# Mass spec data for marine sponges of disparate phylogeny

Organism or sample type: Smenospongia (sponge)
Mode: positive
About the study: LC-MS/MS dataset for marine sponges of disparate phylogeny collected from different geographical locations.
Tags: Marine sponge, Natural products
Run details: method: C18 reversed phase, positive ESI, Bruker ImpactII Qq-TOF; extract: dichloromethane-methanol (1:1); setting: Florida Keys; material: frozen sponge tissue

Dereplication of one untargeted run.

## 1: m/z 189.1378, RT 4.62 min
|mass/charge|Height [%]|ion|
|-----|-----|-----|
|103.0539|2||
|115.0544|8|C9H7+ loss of C3H10N2|
|117.0582|5||
|117.0697|10|C9H9+ loss of C3H8N2|
|118.0655|2||
|128.0499|2||
|130.0650|17|C9H8N+ loss of C3H9N|
|142.0650|3||
|143.0724|16|C10H9N+•|
|144.0804|100|C10H10N+ loss of C2H7N|
|145.0835|9||
|172.0986|4||
|187.1225|22||
|189.1379|11|C12H17N2+ precursor|
Which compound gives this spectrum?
Ion C12H17N2+, likely [M+H]+ of C12H16N2; structure open. Likely class: Indoles and derivatives. (p = 0.99)

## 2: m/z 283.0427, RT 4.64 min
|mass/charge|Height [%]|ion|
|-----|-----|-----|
|130.0646|14|C9H8N+|
|131.0724|5||
|159.0675|100|C10H9NO+•|
|160.0709|6||
|187.1218|7|C12H15N2+ loss of HBrO|
|237.9862|48|C10H9BrNO+ loss of C2H7N|
|238.9890|7||
|239.9839|49||
|281.0106|75||
|283.0437|47|C12H16BrN2O+ precursor|
What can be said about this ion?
Ion C12H16BrN2O+, likely [M+H]+ of C12H15BrN2O; structure open. Likely class: Indoles and derivatives. (p = 0.97)

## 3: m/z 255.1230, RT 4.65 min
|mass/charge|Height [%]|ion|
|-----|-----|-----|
|128.0817|7|C5H10N3O+|
|130.0650|9|C9H8N+|
|144.0806|5|C10H10N+|
|154.0649|3|C11H8N+|
|155.0606|4|C10H7N2+|
|156.0679|14|C10H8N2+•|
|157.0739|3||
|159.0678|10|C10H9NO+•|
|171.0914|9|C11H11N2+ loss of C3H4N2O|
|237.9854|5||
|239.9840|5||
|240.1004|37|C13H12N4O+•|
|241.1033|5||
|255.1238|100|C14H15N4O+ precursor|
Which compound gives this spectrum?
Ion C14H15N4O+, likely [M+H]+ of C14H14N4O; structure open. (p = 0.94).
Possible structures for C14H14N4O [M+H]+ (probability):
  [H]N=C1N(C)C(=O)C(=Cc2c[nH]c3ccccc23)N1C (0.30)
  CN=C1N=C(O)C(=Cc2c[nH]c3ccccc23)N1C (0.20)
  CNc1nc(C=C2C=Nc3ccccc32)c(O)n1C (0.11)
  none of these (0.39)

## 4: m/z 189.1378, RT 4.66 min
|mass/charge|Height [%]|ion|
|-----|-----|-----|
|103.0541|2||
|115.0543|7|C9H7+ loss of C3H10N2|
|117.0578|5||
|117.0698|10|C9H9+ loss of C3H8N2|
|118.0654|3||
|130.0651|18|C9H8N+ loss of C3H9N|
|142.0656|4||
|143.0730|14|C10H9N+•|
|144.0805|100|C10H10N+ loss of C2H7N|
|145.0838|10||
|171.0912|2||
|172.0990|5||
|187.1227|28||
|189.1384|13|C12H17N2+ precursor|
Identity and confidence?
Ion C12H17N2+, likely [M+H]+ of C12H16N2; structure open. Likely class: Indoles and derivatives. (p = 0.99)

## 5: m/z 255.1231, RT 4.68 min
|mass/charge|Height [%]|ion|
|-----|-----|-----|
|128.0815|8|C5H10N3O+|
|130.0648|11|C9H8N+|
|144.0804|5|C10H10N+|
|154.0649|3|C11H8N+|
|155.0604|5|C10H7N2+|
|156.0677|16|C10H8N2+•|
|157.0737|4||
|159.0675|5|C10H9NO+•|
|171.0912|11|C11H11N2+ loss of C3H4N2O|
|237.9848|3||
|239.9836|3||
|240.1001|44|C13H12N4O+•|
|241.1033|7||
|255.1236|100|C14H15N4O+ precursor|
Which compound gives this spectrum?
Ion C14H15N4O+, likely [M+H]+ of C14H14N4O; structure open. (p = 0.95).
Possible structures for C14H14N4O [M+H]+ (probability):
  [H]N=C1N(C)C(=O)C(=Cc2c[nH]c3ccccc23)N1C (0.30)
  CN=C1N=C(O)C(=Cc2c[nH]c3ccccc23)N1C (0.20)
  CNc1nc(C=C2C=Nc3ccccc32)c(O)n1C (0.11)
  none of these (0.39)

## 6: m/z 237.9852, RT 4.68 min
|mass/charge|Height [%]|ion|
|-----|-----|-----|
|130.0647|30|C9H8N+|
|131.0722|20|C9H9N+•|
|144.0805|12||
|158.0599|6|C10H8NO+ loss of HBr|
|159.0673|100|C10H9NO+•|
|160.0705|7||
|201.0200|2||
|237.9858|57|C10H9BrNO+ precursor|
Identity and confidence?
Ion C10H9BrNO+, likely [M+H]+ of C10H8BrNO; structure open. Likely class: Quinolines and derivatives. (p = 1.00).
Possible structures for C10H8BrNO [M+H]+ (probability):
  Tilbroquinol, Cc1cc(Br)c(O)c2ncccc12 (0.27)
  2-(bromomethyl)-1H-quinolin-4-one, O=c1cc(CBr)[nH]c2ccccc12 (0.12)
  none of these (0.61)

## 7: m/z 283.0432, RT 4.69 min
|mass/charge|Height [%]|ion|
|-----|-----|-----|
|130.0649|8|C9H8N+|
|131.0732|7||
|143.0723|7||
|159.0674|100|C10H9NO+•|
|160.0713|7||
|171.0919|4|C11H11N2+|
|237.9861|45|C10H9BrNO+ loss of C2H7N|
|238.9884|6||
|239.9838|42||
|252.1017|7||
|265.0331|13|C12H14BrN2+ loss of H2O|
|267.0328|14||
|281.0106|23||
|283.0438|40|C12H16BrN2O+ precursor|
Identity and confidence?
Ion C12H16BrN2O+, likely [M+H]+ of C12H15BrN2O; structure open. Likely class: Indoles and derivatives. (p = 0.99)

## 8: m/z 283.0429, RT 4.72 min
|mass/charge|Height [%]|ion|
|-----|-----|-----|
|130.0650|7|C9H8N+|
|131.0719|6||
|143.0724|8||
|159.0674|100|C10H9NO+•|
|160.0710|8||
|186.1140|5||
|237.9852|44|C10H9BrNO+ loss of C2H7N|
|238.9888|5||
|239.9836|44||
|252.1013|4||
|265.0330|17|C12H14BrN2+ loss of H2O|
|267.0311|14||
|281.0105|8||
|283.0433|44|C12H16BrN2O+ precursor|
Which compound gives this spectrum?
Ion C12H16BrN2O+, likely [M+H]+ of C12H15BrN2O; structure open. (p = 0.99)

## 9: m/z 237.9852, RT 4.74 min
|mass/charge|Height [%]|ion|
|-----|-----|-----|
|130.0648|35|C9H8N+|
|131.0720|20|C9H9N+•|
|144.0802|8||
|158.0596|5|C10H8NO+ loss of HBr|
|159.0673|100|C10H9NO+•|
|160.0711|9||
|200.0193|2||
|237.9855|52|C10H9BrNO+ precursor|
Best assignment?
Ion C10H9BrNO+, likely [M+H]+ of C10H8BrNO; structure open. Likely class: Quinolines and derivatives. (p = 1.00).
Possible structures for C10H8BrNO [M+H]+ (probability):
  Tilbroquinol, Cc1cc(Br)c(O)c2ncccc12 (0.27)
  2-(bromomethyl)-1H-quinolin-4-one, O=c1cc(CBr)[nH]c2ccccc12 (0.12)
  none of these (0.61)

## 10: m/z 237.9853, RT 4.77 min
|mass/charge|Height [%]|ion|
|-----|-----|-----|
|130.0644|32|C9H8N+|
|131.0720|20|C9H9N+•|
|144.0807|7||
|158.0594|6|C10H8NO+ loss of HBr|
|159.0671|100|C10H9NO+•|
|160.0703|8||
|201.0188|3||
|237.9854|58|C10H9BrNO+ precursor|
What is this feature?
Ion C10H9BrNO+, likely [M+H]+ of C10H8BrNO; structure open. Likely class: Quinolines and derivatives. (p = 1.00).
Possible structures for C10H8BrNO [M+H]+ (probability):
  Tilbroquinol, Cc1cc(Br)c(O)c2ncccc12 (0.27)
  2-(bromomethyl)-1H-quinolin-4-one, O=c1cc(CBr)[nH]c2ccccc12 (0.12)
  none of these (0.61)

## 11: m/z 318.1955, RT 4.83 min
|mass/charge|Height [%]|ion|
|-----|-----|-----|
|121.0654|5||
|129.0697|8|C10H9+|
|130.0648|100|C9H8N+|
|131.0680|12||
|144.0802|12|C10H10N+|
|152.0920|5||
|156.0801|36|C11H10N+|
|157.0828|4||
|189.1382|10|C12H17N2+|
|258.1133|7||
|273.1380|94|C19H17N2+ loss of C2H7N|
|274.1412|19||
|318.1960|60|C21H24N3+ precursor|
Annotation?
Ion formula C21H24N3+; adduct and structure open. Likely class: Indoles and derivatives. (p = 1.00)

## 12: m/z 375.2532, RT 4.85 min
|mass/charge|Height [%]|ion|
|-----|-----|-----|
|86.0963|4||
|120.0810|3||
|144.0806|11|C10H10N+|
|187.1222|25|C12H15N2+|
|189.1385|13|C12H17N2+|
|213.1387|11|C14H17N2+|
|255.1242|3||
|285.1387|5||
|330.1959|100|C22H24N3+ loss of C2H7N|
|331.1990|29||
|332.2023|3||
|375.2542|48|C24H31N4+ precursor|
What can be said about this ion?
Ion C24H31N4+, likely [M+H]+ of C24H30N4; structure open. Likely class: Indoles and derivatives. (p = 0.99).
Possible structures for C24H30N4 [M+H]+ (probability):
  CN(C)CCc1cn(C23CCN(C)C2N(C)c2ccccc23)c2ccccc12 (in silico) (0.06)
  CN(C)CCc1c(-c2[nH]c3ccccc3c2CCN(C)C)[nH]c2ccccc12 (0.06)
  CN(C)Cc1cccc2[nH]cc(CCN(C)CCc3c[nH]c4ccccc34)c12 (0.04)
  CN(C)CCc1cn(-c2cccc3[nH]cc(CCN(C)C)c23)c2ccccc12 (in silico) (0.03)
  none of these (0.81)

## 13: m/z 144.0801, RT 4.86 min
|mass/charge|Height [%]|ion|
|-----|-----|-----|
|91.0537|6|C7H7+ loss of C3H3N|
|115.0539|17|C9H7+ loss of CH3N|
|117.0579|9|C8H7N+•|
|117.0694|10|C9H9+ loss of HCN|
|142.0648|6||
|144.0802|100|C10H10N+ precursor|
What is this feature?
Ion formula C10H10N+; adduct and structure open. (p = 1.00)

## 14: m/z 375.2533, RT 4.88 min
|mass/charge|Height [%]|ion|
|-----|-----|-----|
|86.0966|4||
|144.0807|13|C10H10N+|
|187.1223|20|C12H15N2+|
|188.1262|3||
|189.1378|11|C12H17N2+|
|213.1379|12|C14H17N2+|
|242.1485|3||
|285.1371|4||
|330.1957|100|C22H24N3+ loss of C2H7N|
|331.1984|26||
|332.2030|3||
|347.1600|2||
|375.2536|42|C24H31N4+ precursor|
Identity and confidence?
Ion C24H31N4+, likely [M+H]+ of C24H30N4; structure open. Likely class: Indoles and derivatives. (p = 0.99).
Possible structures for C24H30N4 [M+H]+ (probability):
  CN(C)CCc1cn(C23CCN(C)C2N(C)c2ccccc23)c2ccccc12 (in silico) (0.06)
  CN(C)CCc1c(-c2[nH]c3ccccc3c2CCN(C)C)[nH]c2ccccc12 (0.06)
  CN(C)Cc1cccc2[nH]cc(CCN(C)CCc3c[nH]c4ccccc34)c12 (0.04)
  CN(C)CCc1cn(-c2cccc3[nH]cc(CCN(C)C)c23)c2ccccc12 (in silico) (0.03)
  none of these (0.81)

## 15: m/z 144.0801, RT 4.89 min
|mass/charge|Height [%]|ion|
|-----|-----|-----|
|91.0543|8|C7H7+ loss of C3H3N|
|115.0538|20|C9H7+ loss of CH3N|
|116.0599|5||
|117.0578|10|C8H7N+•|
|142.0650|5||
|144.0801|100|C10H10N+ precursor|
Best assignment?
Ion formula C10H10N+; adduct and structure open. (p = 1.00)

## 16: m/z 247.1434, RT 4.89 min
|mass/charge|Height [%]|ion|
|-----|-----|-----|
|115.0540|33|C9H7+|
|116.0570|4||
|121.0644|7|C8H9O+|
|140.0490|4||
|142.0644|32|C10H8N+|
|143.0673|5||
|144.0774|5||
|170.0594|100|C11H8NO+ loss of C3H11NO|
|171.0628|12||
|188.0699|26|C11H10NO2+ loss of C3H9N|
|202.0856|58|C12H12NO2+ loss of C2H7N|
|203.0882|8||
|241.1085|4||
|247.1432|97|C14H19N2O2+ precursor|
What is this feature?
Ion formula C14H19N2O2+; adduct and structure open. Likely class: Indoles and derivatives. (p = 0.99)

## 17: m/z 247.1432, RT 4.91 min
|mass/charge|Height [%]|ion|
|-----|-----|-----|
|115.0540|28|C9H7+|
|116.0556|3||
|121.0642|2||
|142.0644|24|C10H8N+|
|143.0690|3||
|144.0781|4||
|170.0595|100|C11H8NO+ loss of C3H11NO|
|171.0627|11||
|188.0699|25|C11H10NO2+ loss of C3H9N|
|189.0735|3||
|202.0856|52|C12H12NO2+ loss of C2H7N|
|203.0889|7||
|241.1067|3||
|247.1433|90|C14H19N2O2+ precursor|
What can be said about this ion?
Ion formula C14H19N2O2+; adduct and structure open. Likely class: Indoles and derivatives. (p = 0.99)

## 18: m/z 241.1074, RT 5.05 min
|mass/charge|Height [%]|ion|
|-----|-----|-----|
|117.0568|7|C8H7N+•|
|130.0648|41|C9H8N+|
|131.0698|8||
|143.0545|12||
|144.0799|13|C10H10N+ loss of C3H3N3O|
|155.0607|20|C10H7N2+ loss of C3H6N2O|
|156.0675|21|C10H8N2+•|
|157.0757|46|C10H9N2+ loss of C3H4N2O|
|159.0678|21|C10H9NO+•|
|171.0917|11|C11H11N2+ loss of C2H2N2O|
|226.0849|9|C12H10N4O+•|
|227.0922|61|C12H11N4O+ loss of CH2|
|228.0949|10||
|241.1080|100|C13H13N4O+ precursor|
What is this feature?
Ion C13H13N4O+, likely [M+H]+ of C13H12N4O; structure open. (p = 0.81).
Possible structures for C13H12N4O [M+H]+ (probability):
  CN1C(=N)NC(=O)C1=Cc1c[nH]c2ccccc12 (0.30)
  CN1C(=N)NC(=Cc2c[nH]c3ccccc23)C1=O (0.15)
  none of these (0.55)

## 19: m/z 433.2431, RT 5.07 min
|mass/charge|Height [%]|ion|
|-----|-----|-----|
|70.0654|4|C4H8N+|
|72.0810|11|C4H10N+|
|116.0704|50|C5H10NO2+|
|117.0739|3||
|120.0806|100|C8H10N+|
|121.0840|9||
|143.1176|29|C7H15N2O+|
|171.1125|24|C8H15N2O2+|
|263.1388|73|C14H19N2O3+|
|264.1428|12||
|273.1591|7|C16H21N2O2+|
|318.1810|40|C17H24N3O3+|
|319.1833|10||
|433.2435|11|C22H33N4O5+ precursor|
Annotation?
Ion C22H33N4O5+, likely [M+H]+ of C22H32N4O5; structure open. (p = 0.97).
Possible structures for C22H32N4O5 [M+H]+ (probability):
  CC(C)CC(NC(=O)CN)C(=O)NC(Cc1ccccc1)C(=O)N1CCCC1C(=O)O (in silico) (0.09)
  CCC(C)C(NC(=O)CN)C(=O)NC(Cc1ccccc1)C(=O)N1CCCC1C(=O)O (in silico) (0.05)
  none of these (0.86)

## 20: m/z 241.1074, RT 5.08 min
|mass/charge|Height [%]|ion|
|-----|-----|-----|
|117.0573|12|C8H7N+•|
|130.0647|56|C9H8N+|
|131.0701|10||
|144.0802|9|C10H10N+ loss of C3H3N3O|
|155.0604|35|C10H7N2+ loss of C3H6N2O|
|156.0679|23|C10H8N2+•|
|157.0760|73|C10H9N2+ loss of C3H4N2O|
|159.0676|20|C10H9NO+•|
|171.0920|13|C11H11N2+ loss of C2H2N2O|
|182.0707|8|C11H8N3+ loss of C2H5NO|
|226.0856|9||
|227.0924|100|C12H11N4O+ loss of CH2|
|228.0963|15||
|241.1079|87|C13H13N4O+ precursor|
What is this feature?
Ion C13H13N4O+, likely [M+H]+ of C13H12N4O; structure open. (p = 0.81).
Possible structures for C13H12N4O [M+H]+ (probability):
  CN1C(=N)NC(=O)C1=Cc1c[nH]c2ccccc12 (0.30)
  CN1C(=N)NC(=Cc2c[nH]c3ccccc23)C1=O (0.15)
  none of these (0.55)

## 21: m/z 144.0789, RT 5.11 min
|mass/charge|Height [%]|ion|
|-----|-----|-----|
|91.0543|46|C7H7+ loss of C3H3N|
|115.0543|11|C9H7+ loss of CH3N|
|117.0573|30|C8H7N+•|
|118.0651|100|C8H8N+ loss of C2H2|
|129.0544|4||
|144.0796|67|C10H10N+ precursor|
Identity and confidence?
Ion formula C10H10N+; adduct and structure open. (p = 0.91)

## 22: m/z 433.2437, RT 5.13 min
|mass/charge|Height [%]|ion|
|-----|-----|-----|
|72.0811|12|C4H10N+|
|116.0705|49|C5H10NO2+|
|120.0805|100|C8H10N+|
|121.0838|8||
|143.1177|30|C7H15N2O+|
|171.1128|20|C8H15N2O2+|
|255.1243|14|C14H15N4O+|
|263.1389|72|C14H19N2O3+|
|264.1429|14||
|273.1587|7|C16H21N2O2+|
|318.1808|41|C17H24N3O3+|
|319.1840|9||
|431.2449|10||
|433.2456|11|C22H33N4O5+ precursor|
Identity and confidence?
Ion C22H33N4O5+, likely [M+H]+ of C22H32N4O5; structure open. Likely class: Polypeptides. (p = 0.97).
Possible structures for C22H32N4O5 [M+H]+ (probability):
  CC(N)C(=O)NC(C(=O)NC(Cc1ccccc1)C(=O)N1CCCC1C(=O)O)C(C)C (in silico) (0.14)
  none of these (0.86)

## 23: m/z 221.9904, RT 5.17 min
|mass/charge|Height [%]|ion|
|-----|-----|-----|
|115.0541|7|C9H7+|
|116.0616|6||
|117.0573|9||
|130.0650|8|C9H8N+ loss of CHBr|
|142.0649|12|C10H8N+ loss of HBr|
|143.0726|100|C10H9N+•|
|144.0762|9||
|150.0627|2||
|154.0249|2||
|155.0246|3||
|190.0249|8||
|191.0243|7||
|221.9909|60|C10H9BrN+ precursor|
What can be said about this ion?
Ion C10H9BrN+, likely [M+H]+ of C10H8BrN; structure open. (p = 0.94)

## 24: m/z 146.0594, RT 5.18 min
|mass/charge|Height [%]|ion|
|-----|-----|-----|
|90.0464|3||
|91.0544|50|C7H7+ loss of C2HNO|
|92.0579|4||
|115.0536|5||
|117.0574|27|C8H7N+•|
|118.0649|100|C8H8N+ loss of CO|
|119.0681|9||
|143.0721|4||
|144.0803|22||
|146.0600|51|C9H8NO+ precursor|
Identity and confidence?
Ion formula C9H8NO+; adduct and structure open. Likely class: Indoles and derivatives. (p = 1.00)

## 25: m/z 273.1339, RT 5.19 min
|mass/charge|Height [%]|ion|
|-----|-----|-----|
|130.0646|9|C9H8N+|
|142.0609|9|C5H8N3O2+|
|144.0772|2||
|155.0600|13|C10H7N2+|
|157.0757|39|C10H9N2+|
|158.0789|4||
|182.0712|2||
|184.0865|3||
|185.0707|5|C11H9N2O+ loss of C3H8N2O|
|196.0865|5|C12H10N3+ loss of C2H7NO2|
|241.1078|100|C13H13N4O+ loss of CH4O|
|242.1111|15||
|243.1175|2||
|273.1348|8|C14H17N4O2+ precursor|
What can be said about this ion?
Tentative composition C14H17N4O2+. This ion alone may not settle the call. (p = 0.90)

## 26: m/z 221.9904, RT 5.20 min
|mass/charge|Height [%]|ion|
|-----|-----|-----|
|115.0541|9|C9H7+|
|116.0614|5||
|117.0572|11|C8H7N+•|
|128.0493|2||
|130.0649|6|C9H8N+ loss of CHBr|
|142.0648|14|C10H8N+ loss of HBr|
|143.0725|100|C10H9N+•|
|144.0760|8||
|150.0625|2||
|154.0253|3||
|155.0244|3||
|190.0252|7||
|191.0244|6||
|221.9909|59|C10H9BrN+ precursor|
Which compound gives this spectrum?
Ion C10H9BrN+, likely [M+H]+ of C10H8BrN; structure open. (p = 0.94)

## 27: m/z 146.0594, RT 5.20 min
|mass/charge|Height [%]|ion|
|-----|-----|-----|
|91.0541|48|C7H7+ loss of C2HNO|
|92.0575|4||
|115.0544|6||
|117.0570|30|C8H7N+•|
|118.0650|100|C8H8N+ loss of CO|
|119.0683|8||
|143.0727|6||
|144.0803|34||
|146.0598|49|C9H8NO+ precursor|
What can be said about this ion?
Ion formula C9H8NO+; adduct and structure open. Likely class: Indoles and derivatives. (p = 1.00)

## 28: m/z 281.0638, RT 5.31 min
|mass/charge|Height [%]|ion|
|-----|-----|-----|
|143.0726|99|C10H9N+•|
|144.0765|8||
|221.9910|100|C10H9BrN+ loss of C3H9N|
|222.9944|11||
|223.9890|88||
|224.9919|3||
|281.0645|45|C13H18BrN2+ precursor|
What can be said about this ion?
Ion formula C13H18BrN2+; adduct and structure open. (p = 1.00).
Possible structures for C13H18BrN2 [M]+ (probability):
  2-(5-bromo-1H-indol-3-yl)ethyl-trimethylazanium, C[N+](C)(C)CCc1c[nH]c2ccc(Br)cc12 (0.17)
  C[N+](C)(C)CCc1c[nH]c2cc(Br)ccc12 (in silico) (0.04)
  none of these (0.79)

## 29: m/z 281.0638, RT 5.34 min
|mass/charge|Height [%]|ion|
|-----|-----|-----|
|143.0726|100|C10H9N+•|
|144.0762|7||
|221.9910|86|C10H9BrN+ loss of C3H9N|
|222.9943|9||
|223.9889|76||
|224.9924|3||
|281.0644|33|C13H18BrN2+ precursor|
Identity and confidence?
Ion formula C13H18BrN2+; adduct and structure open. (p = 1.00).
Possible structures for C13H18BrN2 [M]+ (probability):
  2-(5-bromo-1H-indol-3-yl)ethyl-trimethylazanium, C[N+](C)(C)CCc1c[nH]c2ccc(Br)cc12 (0.17)
  C[N+](C)(C)CCc1c[nH]c2cc(Br)ccc12 (in silico) (0.04)
  none of these (0.79)

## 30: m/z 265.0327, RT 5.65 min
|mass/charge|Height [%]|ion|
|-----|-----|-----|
|117.0572|3||
|130.0651|4||
|142.0641|3||
|143.0726|95|C10H9N+•|
|144.0766|4||
|171.0920|2||
|221.9908|100|C10H9BrN+ loss of C2H5N|
|222.9940|4||
|223.9890|6||
|265.0331|8|C12H14BrN2+ precursor|
Which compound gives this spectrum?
Ion formula C12H14BrN2+; adduct and structure open. Likely class: Indoles and derivatives. (p = 1.00)
